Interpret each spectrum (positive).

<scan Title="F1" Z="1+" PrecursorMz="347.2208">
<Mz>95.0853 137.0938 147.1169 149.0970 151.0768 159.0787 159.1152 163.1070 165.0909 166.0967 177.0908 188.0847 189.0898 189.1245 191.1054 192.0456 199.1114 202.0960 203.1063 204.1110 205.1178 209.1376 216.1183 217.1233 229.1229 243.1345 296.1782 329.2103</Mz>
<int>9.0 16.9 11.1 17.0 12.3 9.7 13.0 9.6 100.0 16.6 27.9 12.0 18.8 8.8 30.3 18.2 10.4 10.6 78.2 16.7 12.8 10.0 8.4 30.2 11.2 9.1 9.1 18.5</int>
<annotation>"C7H11+" "" "C11H15+" "" "" "" "C12H15+" "" "C10H13O2+" "" "C11H13O2+" "" "C12H13O2+" "" "C12H15O2+" "" "C14H15O+" "" "C13H15O2+" "" "" "" "" "" "C15H17O2+" "" "" "C21H29O3+"</annotation>
</scan>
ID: Likely formula C21H30O4 ([M+H]+, ion C21H31O4+). Confidence 0.91. Elutes at 476 s.
Chance of each structure for C21H30O4 [M+H]+: Cc1c(C)c2c(c(C)c1O)C=CC(C)(CCCC(C)CCC(=O)O)O2 (in silico): 0.13 | something else: 0.87

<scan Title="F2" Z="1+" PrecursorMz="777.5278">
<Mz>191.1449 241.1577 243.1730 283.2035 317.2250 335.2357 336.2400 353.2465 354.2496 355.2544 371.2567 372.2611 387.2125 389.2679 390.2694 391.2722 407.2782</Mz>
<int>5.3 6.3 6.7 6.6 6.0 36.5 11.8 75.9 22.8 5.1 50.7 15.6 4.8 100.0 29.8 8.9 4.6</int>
<annotation>"" "C17H21O+" "C17H23O+" "C20H27O+" "C24H29+" "C24H31O+" "" "C24H33O2+" "" "" "C24H35O3+" "" "" "C24H37O4+" "" "" "C24H39O5+"</annotation>
</scan>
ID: Best ion formula, uncertain: C48H73O8+. Class: Steroids and steroid derivatives. Confidence 0.89. Elutes at 481 s.

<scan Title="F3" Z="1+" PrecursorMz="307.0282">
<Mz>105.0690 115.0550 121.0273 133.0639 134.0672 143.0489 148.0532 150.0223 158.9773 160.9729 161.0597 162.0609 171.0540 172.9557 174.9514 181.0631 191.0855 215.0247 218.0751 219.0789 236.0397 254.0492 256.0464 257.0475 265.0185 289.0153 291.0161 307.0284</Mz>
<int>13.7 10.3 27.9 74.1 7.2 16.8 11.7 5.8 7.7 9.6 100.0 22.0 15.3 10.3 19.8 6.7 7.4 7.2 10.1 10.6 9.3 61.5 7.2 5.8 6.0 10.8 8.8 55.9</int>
<annotation>"C8H9+" "C9H7+" "C7H5O2+" "C9H9O+" "" "C10H7O+" "" "" "" "" "C10H9O2+" "" "" "C7H3Cl2O+" "" "C13H9O+" "C15H11+" "C13H8ClO+" "" "C16H11O+" "" "C16H11ClO+•" "" "" "C14H11Cl2O+" "C16H11Cl2O+" "" "C16H13Cl2O2+ (precursor)"</annotation>
</scan>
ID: Likely formula C16H12Cl2O2 ([M+H]+, ion C16H13Cl2O2+). Confidence 0.91. Elutes at 483 s.

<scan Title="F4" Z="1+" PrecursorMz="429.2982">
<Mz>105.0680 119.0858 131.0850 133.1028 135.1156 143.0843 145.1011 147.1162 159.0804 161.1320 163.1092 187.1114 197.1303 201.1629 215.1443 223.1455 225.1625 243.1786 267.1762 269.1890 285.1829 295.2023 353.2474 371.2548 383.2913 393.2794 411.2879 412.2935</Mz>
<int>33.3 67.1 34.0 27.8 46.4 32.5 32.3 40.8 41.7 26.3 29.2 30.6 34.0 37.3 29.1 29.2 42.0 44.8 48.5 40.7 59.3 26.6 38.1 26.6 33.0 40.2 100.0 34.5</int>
<annotation>"" "C9H11+" "C10H11+" "" "C10H15+" "C11H11+" "C11H13+" "C11H15+" "C11H11O+" "C12H17+" "" "C13H15O+" "" "C15H21+" "" "" "C17H21+" "" "" "C19H25O+" "C19H25O2+" "" "C24H33O2+" "C24H35O3+" "C26H39O2+" "C27H37O2+" "C27H39O3+" ""</annotation>
</scan>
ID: Best ion formula, uncertain: C27H41O4+. Confidence 0.88. Elutes at 485 s.

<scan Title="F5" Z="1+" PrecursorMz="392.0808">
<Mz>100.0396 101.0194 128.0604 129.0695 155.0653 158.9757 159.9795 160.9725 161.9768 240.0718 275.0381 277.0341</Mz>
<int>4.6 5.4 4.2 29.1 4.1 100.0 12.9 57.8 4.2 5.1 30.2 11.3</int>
<annotation>"C4H6NO2+" "" "" "C10H9+" "" "C7H5Cl2+" "" "" "" "" "C16H13Cl2+" ""</annotation>
</scan>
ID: The ion is C20H20Cl2NO3+. Confidence 0.95. Elutes at 496 s.

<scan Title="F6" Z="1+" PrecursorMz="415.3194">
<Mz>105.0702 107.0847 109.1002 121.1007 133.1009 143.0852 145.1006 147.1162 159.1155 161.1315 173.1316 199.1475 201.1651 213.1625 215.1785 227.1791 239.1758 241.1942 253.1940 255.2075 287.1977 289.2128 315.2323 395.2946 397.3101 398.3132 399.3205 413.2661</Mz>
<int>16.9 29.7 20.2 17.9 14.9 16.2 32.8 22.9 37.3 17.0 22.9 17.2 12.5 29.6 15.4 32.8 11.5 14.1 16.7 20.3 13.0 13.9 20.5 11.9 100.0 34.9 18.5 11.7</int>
<annotation>"C8H9+" "C8H11+" "C8H13+" "C9H13+" "C10H13+" "C11H11+" "C11H13+" "C11H15+" "C12H15+" "C12H17+" "C13H17+" "C15H19+" "" "C16H21+" "C16H23+" "C17H23+" "" "C18H25+" "C19H25+" "" "C19H27O2+" "" "C21H31O2+" "" "C27H41O2+" "" "" ""</annotation>
</scan>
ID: Neutral formula C27H46O5 ([M+H-2H2O]+); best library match trihydroxycholestanoic acid, SMILES CC(CCCC(C)C1CCC2C3C(O)CC4CC(O)CCC4(C)C3CC(O)C12C)C(=O)O. Class: Steroids and steroid derivatives. Elutes at 507 s.

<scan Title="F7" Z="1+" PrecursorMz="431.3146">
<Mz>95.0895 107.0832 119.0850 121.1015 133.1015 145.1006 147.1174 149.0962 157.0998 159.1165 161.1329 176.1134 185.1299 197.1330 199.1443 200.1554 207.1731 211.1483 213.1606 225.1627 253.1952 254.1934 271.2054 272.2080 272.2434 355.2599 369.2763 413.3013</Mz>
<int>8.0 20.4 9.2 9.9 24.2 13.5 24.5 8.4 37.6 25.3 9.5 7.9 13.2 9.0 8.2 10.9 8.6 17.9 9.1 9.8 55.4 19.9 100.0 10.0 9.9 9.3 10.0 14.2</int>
<annotation>"" "" "C9H11+" "C9H13+" "C10H13+" "C11H13+" "C11H15+" "C10H13O+" "C12H13+" "C12H15+" "C12H17+" "" "" "C15H17+" "" "C15H20+•" "C14H23O+" "C16H19+" "" "C17H21+" "C19H25+" "" "C19H27O+" "" "" "C24H35O2+" "C25H37O2+" "C27H41O3+"</annotation>
</scan>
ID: Likely formula C27H42O4 ([M+H]+, ion C27H43O4+). Class: Steroids and steroid derivatives. Confidence 0.93. Elutes at 530 s.

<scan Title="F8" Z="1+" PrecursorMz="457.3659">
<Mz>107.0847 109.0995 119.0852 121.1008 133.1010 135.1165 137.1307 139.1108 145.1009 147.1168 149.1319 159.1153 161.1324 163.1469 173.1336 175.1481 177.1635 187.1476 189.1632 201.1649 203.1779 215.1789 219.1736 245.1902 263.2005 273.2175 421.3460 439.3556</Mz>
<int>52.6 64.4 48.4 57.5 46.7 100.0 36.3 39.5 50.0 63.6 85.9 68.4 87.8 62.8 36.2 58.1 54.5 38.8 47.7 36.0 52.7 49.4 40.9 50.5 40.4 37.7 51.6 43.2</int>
<annotation>"C8H11+" "" "C9H11+" "C9H13+" "C10H13+" "C10H15+" "" "C9H15O+" "C11H13+" "C11H15+" "C11H17+" "C12H15+" "C12H17+" "C12H19+" "" "C13H19+" "C13H21+" "C14H19+" "C14H21+" "" "C15H23+" "C16H23+" "C15H23O+" "C17H25O+" "C17H27O2+" "" "" "C30H47O2+"</annotation>
</scan>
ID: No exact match. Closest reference: Soyaspongenol C, CC1(C)C=CC2(C)CCC3(C)C(=CCC4C5(C)CCC(O)C(C)(CO)C5CCC43C)C2C1 ([M+H]+ 441.3727), shifted by +15.9949 (+O). That gives C30H48O3 ([M+H]+). Probably an extra oxygen (hydroxylated or oxidized form); the site is not known. The scaffold is a hypothesis. Elutes at 538 s.

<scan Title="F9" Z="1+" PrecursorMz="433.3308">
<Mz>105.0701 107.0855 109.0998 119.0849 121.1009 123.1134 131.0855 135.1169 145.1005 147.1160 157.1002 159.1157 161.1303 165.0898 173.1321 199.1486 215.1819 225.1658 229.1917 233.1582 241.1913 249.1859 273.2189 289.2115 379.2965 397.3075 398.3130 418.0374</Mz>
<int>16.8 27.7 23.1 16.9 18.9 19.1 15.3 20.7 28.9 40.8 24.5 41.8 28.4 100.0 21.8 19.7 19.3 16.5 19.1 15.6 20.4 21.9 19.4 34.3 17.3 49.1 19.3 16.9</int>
<annotation>"C8H9+" "C8H11+" "C8H13+" "C9H11+" "C9H13+" "" "C10H11+" "C10H15+" "C11H13+" "C11H15+" "C12H13+" "C12H15+" "" "C10H13O2+" "C13H17+" "C15H19+" "" "" "" "" "" "C16H25O2+" "C19H29O+" "" "C27H39O+" "C27H41O2+" "" ""</annotation>
</scan>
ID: The ion is C27H45O4+. Class: Steroids and steroid derivatives. Confidence 0.99. Elutes at 554 s.

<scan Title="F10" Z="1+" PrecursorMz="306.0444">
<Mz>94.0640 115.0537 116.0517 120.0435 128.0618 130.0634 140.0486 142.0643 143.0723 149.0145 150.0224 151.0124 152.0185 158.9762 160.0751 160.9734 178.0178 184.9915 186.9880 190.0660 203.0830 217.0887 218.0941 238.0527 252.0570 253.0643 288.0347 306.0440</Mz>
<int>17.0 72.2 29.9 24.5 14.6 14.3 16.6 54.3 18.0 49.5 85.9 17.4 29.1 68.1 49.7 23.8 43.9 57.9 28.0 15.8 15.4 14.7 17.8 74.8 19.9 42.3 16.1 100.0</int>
<annotation>"C6H8N+" "C9H7+" "" "C7H6NO+" "C10H8+•" "" "C10H6N+" "C10H8N+" "C10H9N+•" "C9H6Cl+" "C9H7Cl+•" "" "" "C7H5Cl2+" "C10H10NO+" "" "" "C9H7Cl2+" "" "" "" "" "" "C16H11Cl+•" "C16H11ClN+" "C16H12ClN+•" "C16H12Cl2N+" "C16H14Cl2NO+ (precursor)"</annotation>
</scan>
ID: Likely formula C16H13Cl2NO ([M+H]+, ion C16H14Cl2NO+). Confidence 0.97. Elutes at 566 s.
Chance of each structure for C16H13Cl2NO [M+H]+: ON=C1CCC(c2ccc(Cl)c(Cl)c2)c2ccccc21: 0.30 | O=C1CCC(c2ccc(Cl)c(Cl)c2)c2ccccc2N1: 0.04 | something else: 0.66

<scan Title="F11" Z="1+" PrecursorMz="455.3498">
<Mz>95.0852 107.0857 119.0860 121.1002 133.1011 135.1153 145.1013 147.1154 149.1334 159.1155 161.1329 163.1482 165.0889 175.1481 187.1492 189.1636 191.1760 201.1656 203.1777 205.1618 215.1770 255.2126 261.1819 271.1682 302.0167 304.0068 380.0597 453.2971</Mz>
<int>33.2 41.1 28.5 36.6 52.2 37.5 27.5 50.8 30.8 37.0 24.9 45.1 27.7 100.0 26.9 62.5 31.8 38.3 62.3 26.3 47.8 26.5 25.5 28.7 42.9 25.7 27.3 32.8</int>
<annotation>"C7H11+" "C8H11+" "C9H11+" "C9H13+" "C10H13+" "C10H15+" "C11H13+" "C11H15+" "" "C12H15+" "C12H17+" "C12H19+" "" "C13H19+" "" "C14H21+" "" "" "C15H23+" "" "" "" "" "C18H23O2+" "" "" "" ""</annotation>
</scan>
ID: Best ion formula, uncertain: C30H47O3+. Confidence 0.85. Elutes at 575 s.
Chance of each structure: 9(11)-Dehydroglycyrrhetic acid, CC1(C(=O)O)CCC2(C)CCC3(C)C(=CC=C4C5(C)CCC(O)C(C)(C)C5CCC43C)C2C1 as [M+H]+: 0.06 | Maslinic acid, CC1(C)CCC2(C(=O)O)CCC3(C)C(=CCC4C5(C)CC(O)C(O)C(C)(C)C5CCC43C)C2C1 as [M+H-H2O]+: 0.05 | something else: 0.89

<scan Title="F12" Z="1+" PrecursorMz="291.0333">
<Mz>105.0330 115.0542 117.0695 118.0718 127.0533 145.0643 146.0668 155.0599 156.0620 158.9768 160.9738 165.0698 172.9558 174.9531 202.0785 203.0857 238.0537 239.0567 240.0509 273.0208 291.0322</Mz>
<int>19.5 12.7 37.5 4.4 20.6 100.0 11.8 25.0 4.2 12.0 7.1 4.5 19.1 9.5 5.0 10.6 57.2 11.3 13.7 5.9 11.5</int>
<annotation>"C7H5O+" "C9H7+" "C9H9+" "" "C10H7+" "C10H9O+" "" "" "" "C7H5Cl2+" "" "C13H9+" "C7H3Cl2O+" "" "" "C16H11+" "C16H11Cl+•" "" "" "C16H11Cl2+" "C16H13Cl2O+ (precursor)"</annotation>
</scan>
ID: Likely formula C16H12Cl2O ([M+H]+, ion C16H13Cl2O+). Confidence 0.96. Elutes at 576 s.
Chance of each structure for C16H12Cl2O [M+H]+: 4-(3,4-dichlorophenyl)-3,4-dihydro-2H-naphthalen-1-one, O=C1CCC(c2ccc(Cl)c(Cl)c2)c2ccccc21: 0.49 | 4-(2,4-dichlorophenyl)-3,4-dihydro-2H-naphthalen-1-one, O=C1CCC(c2ccc(Cl)cc2Cl)c2ccccc21: 0.08 | 4-(2,3-dichlorophenyl)-3,4-dihydro-2H-naphthalen-1-one, O=C1CCC(c2cccc(Cl)c2Cl)c2ccccc21: 0.03 | something else: 0.40

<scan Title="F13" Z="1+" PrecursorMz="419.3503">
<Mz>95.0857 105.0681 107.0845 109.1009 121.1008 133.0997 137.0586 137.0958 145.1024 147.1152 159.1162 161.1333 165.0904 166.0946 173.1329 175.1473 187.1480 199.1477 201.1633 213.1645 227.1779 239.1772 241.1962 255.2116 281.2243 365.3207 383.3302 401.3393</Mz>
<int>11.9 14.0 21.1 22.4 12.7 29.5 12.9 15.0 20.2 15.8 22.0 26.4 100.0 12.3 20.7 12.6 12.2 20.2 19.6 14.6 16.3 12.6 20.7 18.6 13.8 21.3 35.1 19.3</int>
<annotation>"C7H11+" "" "C8H11+" "C8H13+" "C9H13+" "C10H13+" "" "" "" "C11H15+" "C12H15+" "" "" "" "C13H17+" "C13H19+" "C14H19+" "C15H19+" "C15H21+" "C16H21+" "C17H23+" "" "" "" "" "C27H41+" "C27H43O+" "C27H45O2+"</annotation>
</scan>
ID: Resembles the [M+H-2H2O]+ spectrum of 5beta-Bufol (CC(CCCC(C)(O)CO)C1CCC2C3C(O)CC4CC(O)CCC4(C)C3CC(O)C12C, m/z 417.3363); the precursor differs by +H2. Ion formula C27H47O3+. The scaffold is a hypothesis. Elutes at 581 s.

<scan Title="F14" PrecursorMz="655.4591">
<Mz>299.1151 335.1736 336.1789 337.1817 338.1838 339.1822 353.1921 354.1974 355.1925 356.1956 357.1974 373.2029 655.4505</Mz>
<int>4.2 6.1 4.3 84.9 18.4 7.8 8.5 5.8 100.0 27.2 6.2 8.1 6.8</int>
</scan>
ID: Not annotated. Elutes at 618 s.

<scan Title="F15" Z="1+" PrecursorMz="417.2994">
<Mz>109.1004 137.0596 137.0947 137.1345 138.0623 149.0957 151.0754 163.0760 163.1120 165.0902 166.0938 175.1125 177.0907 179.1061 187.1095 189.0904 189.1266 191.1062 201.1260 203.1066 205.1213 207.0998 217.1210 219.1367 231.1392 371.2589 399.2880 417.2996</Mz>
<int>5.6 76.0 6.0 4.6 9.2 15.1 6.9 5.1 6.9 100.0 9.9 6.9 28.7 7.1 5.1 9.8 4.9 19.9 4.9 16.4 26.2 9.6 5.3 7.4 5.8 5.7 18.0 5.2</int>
<annotation>"C8H13+" "C8H9O2+" "C9H13O+" "" "" "C10H13O+" "C9H11O2+" "C10H11O2+" "C11H15O+" "C10H13O2+" "" "" "C11H13O2+" "C11H15O2+" "" "C12H13O2+" "C13H17O+" "C12H15O2+" "C14H17O+" "C13H15O2+" "C13H17O2+" "C12H15O3+" "C14H17O2+" "C14H19O2+" "" "C24H35O3+" "C26H39O3+" "C26H41O4+ (precursor)"</annotation>
</scan>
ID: Best ion formula, uncertain: C26H41O4+. Confidence 0.76. Elutes at 621 s.

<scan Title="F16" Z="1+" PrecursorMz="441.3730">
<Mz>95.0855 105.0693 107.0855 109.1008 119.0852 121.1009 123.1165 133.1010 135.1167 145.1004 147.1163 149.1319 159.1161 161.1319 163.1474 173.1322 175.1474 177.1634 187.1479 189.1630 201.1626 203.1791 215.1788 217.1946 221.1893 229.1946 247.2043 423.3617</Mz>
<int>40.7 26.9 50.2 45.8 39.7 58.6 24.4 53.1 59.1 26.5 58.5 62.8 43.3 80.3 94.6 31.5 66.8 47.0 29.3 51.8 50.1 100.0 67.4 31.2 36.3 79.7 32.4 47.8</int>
<annotation>"C7H11+" "C8H9+" "C8H11+" "C8H13+" "C9H11+" "C9H13+" "C9H15+" "C10H13+" "C10H15+" "C11H13+" "C11H15+" "C11H17+" "C12H15+" "C12H17+" "C12H19+" "C13H17+" "C13H19+" "C13H21+" "C14H19+" "C14H21+" "C15H21+" "C15H23+" "C16H23+" "C16H25+" "C15H25O+" "C17H25+" "C17H27O+" "C30H47O+"</annotation>
</scan>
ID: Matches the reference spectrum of Soyaspongenol C. Formula C30H48O2, ion [M+H]+, structure CC1(C)C=CC2(C)CCC3(C)C(=CCC4C5(C)CCC(O)C(C)(CO)C5CCC43C)C2C1. Belongs to Prenol lipids. Elutes at 626 s.

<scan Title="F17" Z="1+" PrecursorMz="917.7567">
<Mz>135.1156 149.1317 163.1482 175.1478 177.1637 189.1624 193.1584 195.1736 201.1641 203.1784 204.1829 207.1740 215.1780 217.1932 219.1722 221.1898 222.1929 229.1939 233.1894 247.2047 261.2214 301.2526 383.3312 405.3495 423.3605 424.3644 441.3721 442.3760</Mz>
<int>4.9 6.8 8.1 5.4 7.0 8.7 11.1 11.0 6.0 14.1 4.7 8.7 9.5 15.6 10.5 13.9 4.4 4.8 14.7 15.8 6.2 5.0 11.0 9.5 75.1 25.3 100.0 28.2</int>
<annotation>"C10H15+" "C11H17+" "C12H19+" "C13H19+" "C13H21+" "C14H21+" "C13H21O+" "C13H23O+" "C15H21+" "C15H23+" "" "C14H23O+" "C16H23+" "C16H25+" "C15H23O+" "C15H25O+" "" "C17H25+" "C16H25O+" "C17H27O+" "C18H29O+" "C21H33O+" "C27H43O+" "C30H45+" "C30H47O+" "" "C30H49O2+" ""</annotation>
</scan>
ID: The ion is C60H101O6+. Class: Prenol lipids. Confidence 0.97. Elutes at 628 s.

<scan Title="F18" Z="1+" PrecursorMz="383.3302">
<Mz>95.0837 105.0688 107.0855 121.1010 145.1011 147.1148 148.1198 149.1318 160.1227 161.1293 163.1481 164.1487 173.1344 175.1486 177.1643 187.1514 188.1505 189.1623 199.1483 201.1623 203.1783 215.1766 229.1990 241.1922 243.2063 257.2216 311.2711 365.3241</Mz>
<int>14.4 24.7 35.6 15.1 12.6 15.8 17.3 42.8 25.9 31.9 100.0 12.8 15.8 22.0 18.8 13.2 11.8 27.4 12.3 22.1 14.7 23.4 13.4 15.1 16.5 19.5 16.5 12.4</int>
<annotation>"" "C8H9+" "C8H11+" "C9H13+" "C11H13+" "" "" "C11H17+" "" "" "C12H19+" "" "" "C13H19+" "C13H21+" "" "" "C14H21+" "C15H19+" "C15H21+" "C15H23+" "" "" "" "" "" "C23H35+" ""</annotation>
</scan>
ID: The ion is C27H43O+. Class: Steroids and steroid derivatives. Confidence 0.98. Elutes at 630 s.
Chance of each structure: CC(CC=CC(C)(O)C=O)C1CCC2C3CCC4CCCCC4(C)C3CCC12C as [M+H-H2O]+: 0.06 | 7-dehydrodesmosterol, CC(C)=CCCC(C)C1CCC2C3=CC=C4CC(O)CCC4(C)C3CCC21C as [M+H]+: 0.05 | CC(C=CC(=O)C(C)(C)O)C1CCC2C3CCC4CCCCC4(C)C3CCC12C as [M+H-H2O]+: 0.03 | something else: 0.86

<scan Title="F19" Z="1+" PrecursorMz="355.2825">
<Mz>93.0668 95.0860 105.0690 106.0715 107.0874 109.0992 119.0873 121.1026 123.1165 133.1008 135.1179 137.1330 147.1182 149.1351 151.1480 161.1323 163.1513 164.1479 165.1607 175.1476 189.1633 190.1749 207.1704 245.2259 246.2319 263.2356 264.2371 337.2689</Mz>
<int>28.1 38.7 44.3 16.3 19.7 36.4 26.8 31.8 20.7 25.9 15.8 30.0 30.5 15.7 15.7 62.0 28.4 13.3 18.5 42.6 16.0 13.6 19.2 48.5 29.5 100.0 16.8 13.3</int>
<annotation>"" "C7H11+" "C8H9+" "" "" "" "" "" "C9H15+" "C10H13+" "" "C10H17+" "" "" "C11H19+" "C12H17+" "" "" "" "C13H19+" "C14H21+" "" "" "C18H29+" "" "C18H31O+" "" ""</annotation>
</scan>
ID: [M+H]+ of C21H38O4. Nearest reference: MG 18:2; the fit is partial. Compound class: monoacylglycerol. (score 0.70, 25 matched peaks). Elutes at 658 s.

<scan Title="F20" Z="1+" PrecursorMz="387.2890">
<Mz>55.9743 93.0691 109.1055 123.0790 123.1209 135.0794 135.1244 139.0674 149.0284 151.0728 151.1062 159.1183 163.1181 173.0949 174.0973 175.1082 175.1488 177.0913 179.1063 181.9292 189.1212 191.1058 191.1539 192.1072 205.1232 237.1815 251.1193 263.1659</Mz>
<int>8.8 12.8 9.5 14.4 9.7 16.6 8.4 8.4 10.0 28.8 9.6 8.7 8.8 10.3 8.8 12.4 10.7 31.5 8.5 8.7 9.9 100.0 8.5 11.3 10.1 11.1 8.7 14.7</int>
<annotation>"" "C7H9+" "" "C8H11O+" "" "C9H11O+" "" "" "" "" "" "" "" "C12H13O+" "" "" "C13H19+" "C11H13O2+" "C11H15O2+" "" "" "C12H15O2+" "" "" "" "" "" ""</annotation>
</scan>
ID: The ion is C25H39O3+. Confidence 0.95. Elutes at 662 s.

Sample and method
The study covers: Homo sapiens, Rattus norvegicus
Instrument: maXis
Preparation in this study: Stool extracts, C18 reversed-phase UHPLC, Bruker maXis Impact QTOF, positive polarity LC-MS/MS.
Run details: method: C18 RP-UHPLC, positive mode, Bruker maXis Impact; material: stool
Dataset: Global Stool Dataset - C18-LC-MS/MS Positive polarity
Keywords: Stool
Repository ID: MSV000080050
